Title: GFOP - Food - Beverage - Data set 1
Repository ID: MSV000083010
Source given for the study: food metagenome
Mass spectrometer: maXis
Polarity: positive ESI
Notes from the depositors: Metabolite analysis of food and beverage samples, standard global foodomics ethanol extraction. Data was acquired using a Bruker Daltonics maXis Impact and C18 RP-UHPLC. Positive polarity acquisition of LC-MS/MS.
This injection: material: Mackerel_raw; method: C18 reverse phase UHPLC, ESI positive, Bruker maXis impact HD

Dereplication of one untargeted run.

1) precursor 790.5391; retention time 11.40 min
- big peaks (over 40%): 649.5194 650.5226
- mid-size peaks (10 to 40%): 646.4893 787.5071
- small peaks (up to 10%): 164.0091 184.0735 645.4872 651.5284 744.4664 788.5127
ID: Ion formula C45H77NO8P+; adduct and structure open. Likely class: Glycerophospholipids.
Peaks:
- 649.5194: C43H69O4+

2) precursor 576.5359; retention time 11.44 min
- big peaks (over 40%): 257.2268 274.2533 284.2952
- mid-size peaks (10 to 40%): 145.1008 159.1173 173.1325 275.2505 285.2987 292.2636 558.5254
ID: Ion C37H70NO3+, likely [M+H]+ of C37H69NO3; structure open. Likely class: Sphingolipids.
Peaks:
- 558.5254: C37H68NO2+ (H2O lost)
- 292.2636: C19H34NO+
- 284.2952: C18H38NO+
- 274.2533: C19H32N+
- 257.2268: C19H29+
- 173.1325: C13H17+
- 159.1173: C12H15+
- 145.1008: C11H13+

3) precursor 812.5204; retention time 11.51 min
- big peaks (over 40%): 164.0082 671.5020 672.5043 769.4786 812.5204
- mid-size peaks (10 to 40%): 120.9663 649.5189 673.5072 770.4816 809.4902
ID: Ion formula C45H76NNaO8P+; adduct and structure open. Likely class: Glycerophospholipids.
Peaks:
- 812.5204: C45H76NNaO8P+ (precursor)
- 769.4786: C43H71NaO8P+ (C2H5N lost)
- 164.0082: C2H8NNaO4P+

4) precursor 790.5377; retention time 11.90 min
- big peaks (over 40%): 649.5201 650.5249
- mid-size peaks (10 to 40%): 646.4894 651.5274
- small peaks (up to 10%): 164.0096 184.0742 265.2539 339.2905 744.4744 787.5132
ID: Ion formula C45H77NO8P+; adduct and structure open. Likely class: Glycerophospholipids.
Peaks:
- 649.5201: C43H69O4+
- 339.2905: C21H39O3+
- 265.2539: C18H33O+

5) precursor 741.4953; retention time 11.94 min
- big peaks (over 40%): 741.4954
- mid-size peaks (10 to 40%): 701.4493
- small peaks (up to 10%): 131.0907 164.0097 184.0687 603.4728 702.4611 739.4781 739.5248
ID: Unassigned.

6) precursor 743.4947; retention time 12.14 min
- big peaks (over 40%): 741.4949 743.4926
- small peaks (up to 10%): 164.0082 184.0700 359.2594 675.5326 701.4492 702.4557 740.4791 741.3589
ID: No confident match or formula.

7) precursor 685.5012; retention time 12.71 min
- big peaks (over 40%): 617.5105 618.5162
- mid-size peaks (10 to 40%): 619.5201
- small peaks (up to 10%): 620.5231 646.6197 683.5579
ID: Unknown.

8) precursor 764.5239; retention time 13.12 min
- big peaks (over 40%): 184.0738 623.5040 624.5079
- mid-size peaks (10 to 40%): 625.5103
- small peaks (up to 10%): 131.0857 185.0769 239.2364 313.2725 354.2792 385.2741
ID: Ion formula C43H75NO8P+; adduct and structure open. Likely class: Glycerophospholipids.
Peaks:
- 623.5040: C41H67O4+
- 354.2792: C24H36NO+

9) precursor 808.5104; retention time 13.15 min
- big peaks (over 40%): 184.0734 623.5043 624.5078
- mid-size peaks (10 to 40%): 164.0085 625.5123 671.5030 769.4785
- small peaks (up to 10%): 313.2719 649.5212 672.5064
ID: Ion C44H75NO10P+, likely [M+H]+ of C44H74NO10P; structure open. Likely class: Glycerophospholipids.
Peaks:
- 671.5030: C38H72O7P+
- 649.5212: C43H69O4+
